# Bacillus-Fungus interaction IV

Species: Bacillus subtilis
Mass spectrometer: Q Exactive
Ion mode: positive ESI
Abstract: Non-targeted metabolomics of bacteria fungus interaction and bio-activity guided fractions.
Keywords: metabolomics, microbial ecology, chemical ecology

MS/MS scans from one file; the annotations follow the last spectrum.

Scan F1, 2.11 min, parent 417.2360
mz:304.1302 int:15 "C15H18N3O4+"; mz:286.1407 int:19 "C12H20N3O5+"; mz:261.1452 int:7 "C11H21N2O5+"
mz:247.1300 int:7 "C10H19N2O5+"; mz:243.1344 int:64 "C11H19N2O4+"; mz:240.1345 int:6 "C11H18N3O3+"
mz:231.1708 int:4 "C11H23N2O3+"; mz:229.1195 int:13; mz:225.1232 int:6 "C11H17N2O3+"
mz:211.1447 int:4 "C11H19N2O2+"; mz:201.1233 int:7 "C9H17N2O3+"; mz:197.1287 int:47 "C10H17N2O2+"
mz:187.1078 int:10 "C8H15N2O3+"; mz:183.1131 int:12 "C9H15N2O2+"; mz:173.0559 int:4 "C6H9N2O4+"
mz:171.1128 int:6 "C8H15N2O2+"; mz:159.1128 int:7 "C7H15N2O2+"; mz:157.0975 int:50 "C7H13N2O2+"
mz:155.0820 int:7 "C7H11N2O2+"; mz:143.1180 int:15 "C7H15N2O+"; mz:132.1022 int:24 "C6H14NO2+"
mz:129.1023 int:100 "C6H13N2O+"; mz:129.0660 int:5 "C5H9N2O2+"; mz:127.0868 int:7 "C6H11N2O+"
mz:102.0550 int:25 "C4H8NO2+"; mz:86.0966 int:83 "C5H12N+"; mz:84.0810 int:8 "C5H10N+"
mz:84.0445 int:15 "C4H6NO+"
Scan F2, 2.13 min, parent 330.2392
mz:231.1706 int:10 "C11H23N2O3+ (loss of C5H9NO)"; mz:213.1602 int:4 "C11H21N2O2+"; mz:199.1443 int:42 "C10H19N2O2+"
mz:185.1650 int:11 "C10H21N2O+"; mz:171.1494 int:100 "C9H19N2O+"; mz:132.1020 int:4 "C6H14NO2+"
mz:86.0966 int:15 "C5H12N+"
Scan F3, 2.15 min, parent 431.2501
mz:414.1661 int:5; mz:318.1669 int:7 "C13H24N3O6+"; mz:300.1556 int:23 "C13H22N3O5+"
mz:261.1447 int:13 "C11H21N2O5+"; mz:247.1107 int:11; mz:245.1133 int:15 "C10H17N2O5+"
mz:243.1343 int:100 "C11H19N2O4+"; mz:229.1182 int:17 "C10H17N2O4+"; mz:225.1235 int:8 "C11H17N2O3+"
mz:203.1394 int:7 "C9H19N2O3+"; mz:201.1238 int:10 "C9H17N2O3+"; mz:197.1286 int:46 "C10H17N2O2+"
mz:187.0715 int:15 "C7H11N2O4+"; mz:171.1130 int:65 "C8H15N2O2+"; mz:170.0602 int:16 "C11H8NO+"
mz:159.0918 int:6 "C10H11N2+"; mz:159.0767 int:10 "C6H11N2O3+"; mz:157.1340 int:6 "C8H17N2O+"
mz:143.1181 int:92 "C7H15N2O+"; mz:141.0659 int:8 "C6H9N2O2+"; mz:132.1020 int:33 "C6H14NO2+"
mz:129.1024 int:4 "C6H13N2O+"; mz:102.0550 int:21 "C4H8NO2+"; mz:86.0966 int:86 "C5H12N+"
mz:84.0445 int:12 "C4H6NO+"
Scan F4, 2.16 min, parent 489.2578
mz:342.2034 int:6 "C16H28N3O5+"; mz:297.1823 int:5 "C15H25N2O4+"; mz:261.1450 int:40 "C11H21N2O5+"
mz:247.1110 int:24; mz:243.1345 int:11 "C11H19N2O4+"; mz:229.1188 int:46 "C10H17N2O4+"
mz:215.1393 int:13 "C10H19N2O3+"; mz:201.1236 int:58 "C9H17N2O3+"; mz:197.1284 int:8 "C10H17N2O2+"
mz:183.1127 int:12 "C9H15N2O2+"; mz:148.0605 int:21 "C5H10NO4+"; mz:102.0551 int:7 "C4H8NO2+"
mz:86.0966 int:100 "C5H12N+"; mz:84.0447 int:7 "C4H6NO+"
Scan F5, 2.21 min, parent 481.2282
mz:399.2043 int:7 "C21H27N4O4+ (loss of CH6O4)"; mz:316.1509 int:4 "C13H22N3O6+"; mz:298.1403 int:17 "C13H20N3O5+"
mz:281.1133 int:4 "C13H17N2O5+"; mz:253.1186 int:99 "C12H17N2O4+"; mz:235.1078 int:16 "C12H15N2O3+"
mz:229.1189 int:17 "C10H17N2O4+"; mz:211.1083 int:18 "C10H15N2O3+"; mz:207.1130 int:36 "C11H15N2O2+"
mz:201.1234 int:84 "C9H17N2O3+"; mz:187.1081 int:5 "C8H15N2O3+"; mz:183.1130 int:55 "C9H15N2O2+"
mz:173.1286 int:8 "C8H17N2O2+"; mz:166.0865 int:100 "C9H12NO2+"; mz:156.1020 int:11 "C8H14NO2+"
mz:138.0915 int:12 "C8H12NO+"; mz:136.0759 int:32 "C8H10NO+"; mz:120.0810 int:71 "C8H10N+"
mz:102.0550 int:12 "C4H8NO2+"; mz:86.0967 int:10 "C5H12N+"; mz:84.0447 int:9 "C4H6NO+"
Scan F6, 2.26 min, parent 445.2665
mz:328.1865 int:15 "C15H26N3O5+"; mz:314.1706 int:11 "C14H24N3O5+"; mz:231.1706 int:45 "C11H23N2O3+"
mz:229.1185 int:31 "C10H17N2O4+"; mz:217.1548 int:23 "C10H21N2O3+"; mz:215.1030 int:60 "C9H15N2O4+"
mz:201.1235 int:60 "C9H17N2O3+"; mz:199.1447 int:5 "C10H19N2O2+"; mz:187.1078 int:94 "C8H15N2O3+"
mz:186.1244 int:5 "C8H16N3O2+"; mz:185.1650 int:5 "C10H21N2O+"; mz:169.0973 int:10 "C8H13N2O2+"
mz:142.0866 int:8 "C7H12NO2+"; mz:141.1022 int:5 "C7H13N2O+"; mz:136.0617 int:5
mz:132.1027 int:4 "C6H14NO2+"; mz:129.1023 int:10 "C6H13N2O+"; mz:127.0867 int:5 "C6H11N2O+"
mz:118.0863 int:5 "C5H12NO2+"; mz:86.0966 int:100 "C5H12N+"; mz:84.0808 int:6 "C5H10N+"
Scan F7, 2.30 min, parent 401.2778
mz:288.1998 int:6; mz:231.1705 int:8 "C11H23N2O3+"; mz:227.1755 int:26 "C12H23N2O2+"
mz:199.1806 int:58 "C11H23N2O+"; mz:175.1078 int:7 "C7H15N2O3+"; mz:171.1129 int:16 "C8H15N2O2+"
mz:143.1181 int:9 "C7H15N2O+"; mz:129.1023 int:8 "C6H13N2O+"; mz:86.0966 int:100 "C5H12N+"
Scan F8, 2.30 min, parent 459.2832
mz:360.2154 int:9; mz:342.2069 int:7; mz:328.1867 int:20 "C15H26N3O5+"
mz:261.1440 int:18 "C11H21N2O5+"; mz:252.0609 int:77 "C10H10N3O5+"; mz:247.1101 int:8
mz:243.1341 int:100 "C11H19N2O4+"; mz:233.1498 int:5 "C10H21N2O4+"; mz:231.1703 int:19 "C11H23N2O3+"
mz:229.1186 int:34 "C10H17N2O4+"; mz:227.1760 int:21 "C12H23N2O2+"; mz:201.1234 int:39 "C9H17N2O3+"
mz:199.1810 int:25 "C11H23N2O+"; mz:199.1440 int:44 "C10H19N2O2+"; mz:197.1289 int:38 "C10H17N2O2+"
mz:185.1653 int:6 "C10H21N2O+"; mz:171.1493 int:71 "C9H19N2O+"; mz:156.1016 int:6 "C8H14NO2+"
mz:148.8918 int:5; mz:132.1018 int:30 "C6H14NO2+"; mz:129.1019 int:6 "C6H13N2O+"
mz:102.0553 int:9 "C4H8NO2+"; mz:86.0966 int:93 "C5H12N+"; mz:84.0811 int:9 "C5H10N+"
mz:84.0445 int:9 "C4H6NO+"
Scan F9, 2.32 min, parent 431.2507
mz:300.1547 int:15 "C13H22N3O5+"; mz:247.1291 int:45 "C10H19N2O5+"; mz:229.1182 int:12 "C10H17N2O4+"
mz:212.0917 int:7 "C10H14NO4+"; mz:201.1238 int:28 "C9H17N2O3+"; mz:187.1080 int:5 "C8H15N2O3+"
mz:185.1288 int:27 "C9H17N2O2+"; mz:166.0866 int:7 "C9H12NO2+"; mz:157.1338 int:100 "C8H17N2O+"
mz:143.1179 int:4 "C7H15N2O+"; mz:141.1023 int:4 "C7H13N2O+"; mz:132.1019 int:10 "C6H14NO2+"
mz:116.0709 int:6 "C5H10NO2+"; mz:88.0397 int:4 "C3H6NO2+"; mz:86.0966 int:100 "C5H12N+"
Scan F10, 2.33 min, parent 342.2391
mz:342.2390 int:19 "precursor"; mz:229.1550 int:100 "C11H21N2O3+"; mz:211.1442 int:16 "C11H19N2O2+"
mz:183.1493 int:24 "C10H19N2O+"; mz:86.0966 int:19 "C5H12N+"
Scan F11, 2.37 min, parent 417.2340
mz:286.1398 int:17 "C12H20N3O5+"; mz:247.1292 int:45 "C10H19N2O5+"; mz:229.1188 int:16 "C10H17N2O4+"
mz:212.0919 int:9 "C10H14NO4+"; mz:201.1234 int:38 "C9H17N2O3+"; mz:187.1080 int:7 "C8H15N2O3+"
mz:183.1127 int:6 "C9H15N2O2+"; mz:171.1130 int:28 "C8H15N2O2+"; mz:166.0862 int:8 "C9H12NO2+"
mz:143.1180 int:100 "C7H15N2O+"; mz:141.1028 int:5 "C7H13N2O+"; mz:132.1020 int:19 "C6H14NO2+"
mz:116.0704 int:5 "C5H10NO2+"; mz:88.0396 int:8 "C3H6NO2+"; mz:86.0966 int:54 "C5H12N+"
mz:75.0557 int:12 "C2H7N2O+"
Scan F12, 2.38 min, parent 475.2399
mz:344.1451 int:8 "C14H22N3O7+"; mz:326.1712 int:6 "C15H24N3O5+"; mz:247.1291 int:27 "C10H19N2O5+"
mz:243.1343 int:5 "C11H19N2O4+"; mz:233.1498 int:22 "C10H21N2O4+"; mz:229.1186 int:22 "C10H17N2O4+"
mz:215.1394 int:23 "C10H19N2O3+"; mz:212.0920 int:5 "C10H14NO4+"; mz:201.1235 int:100 "C9H17N2O3+"
mz:197.1286 int:10 "C10H17N2O2+"; mz:187.1443 int:7 "C9H19N2O2+"; mz:187.1081 int:5 "C8H15N2O3+"
mz:183.1124 int:4 "C9H15N2O2+"; mz:166.0866 int:6 "C9H12NO2+"; mz:156.1023 int:7 "C8H14NO2+"
mz:141.1024 int:7 "C7H13N2O+"; mz:132.1019 int:18 "C6H14NO2+"; mz:129.0661 int:8 "C5H9N2O2+"
mz:120.0805 int:4 "C8H10N+"; mz:102.0553 int:5 "C4H8NO2+"; mz:88.0394 int:9 "C3H6NO2+"
mz:86.0966 int:53 "C5H12N+"

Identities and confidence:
F1 (417.2360): C18H33N4O7+; most likely C18H32N4O7 as [M+H]+. No structure assigned.
F2 (330.2392): C16H32N3O4+; most likely C16H31N3O4 as [M+H]+. No structure assigned.
Ranked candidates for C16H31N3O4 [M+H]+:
- 25% Val-Val-Ile, CCC(C)C(NC(=O)C(NC(=O)C(N)C(C)C)C(C)C)C(=O)O
- 16% Val-Val-Leu, CC(C)CC(NC(=O)C(NC(=O)C(N)C(C)C)C(C)C)C(=O)O
- 59% other
F3 (431.2501): C19H35N4O7+; most likely C19H34N4O7 as [M+H]+. No structure assigned.
F4 (489.2578): C21H37N4O9+; most likely C21H36N4O9 as [M+H]+. No structure assigned. Class: Polypeptides.
F5 (481.2282): C22H33N4O8+; most likely C22H32N4O8 as [M+H]+. No structure assigned. Class: Polypeptides.
Ranked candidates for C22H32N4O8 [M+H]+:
- 19% CC(C)C(NC(=O)C(N)CCC(=O)O)C(=O)NC(CO)C(=O)NC(Cc1ccccc1)C(=O)O (in silico)
- 81% other
F6 (445.2665): C20H37N4O7+; most likely C20H36N4O7 as [M+H]+. No structure assigned. Class: Polypeptides.
F7 (401.2778): C19H37N4O5+; most likely C19H36N4O5 as [M+H]+. No structure assigned. Class: Polypeptides.
F8 (459.2832): C21H39N4O7+; most likely C21H38N4O7 as [M+H]+. No structure assigned.
F9 (431.2507): C19H35N4O7+; most likely C19H34N4O7 as [M+H]+. No structure assigned. Class: Polypeptides.
F10 (342.2391): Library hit: diprotin A; C17H31N3O4; [M+H]+; CCC(C)C(N)C(=O)N1CCCC1C(=O)NC(C(=O)O)C(C)CC. Isomers are not excluded.
F11 (417.2340): C18H33N4O7+; most likely C18H32N4O7 as [M+H]+. No structure assigned. Class: Polypeptides.
F12 (475.2399): C20H35N4O9+; most likely C20H34N4O9 as [M+H]+. No structure assigned. Class: Polypeptides.
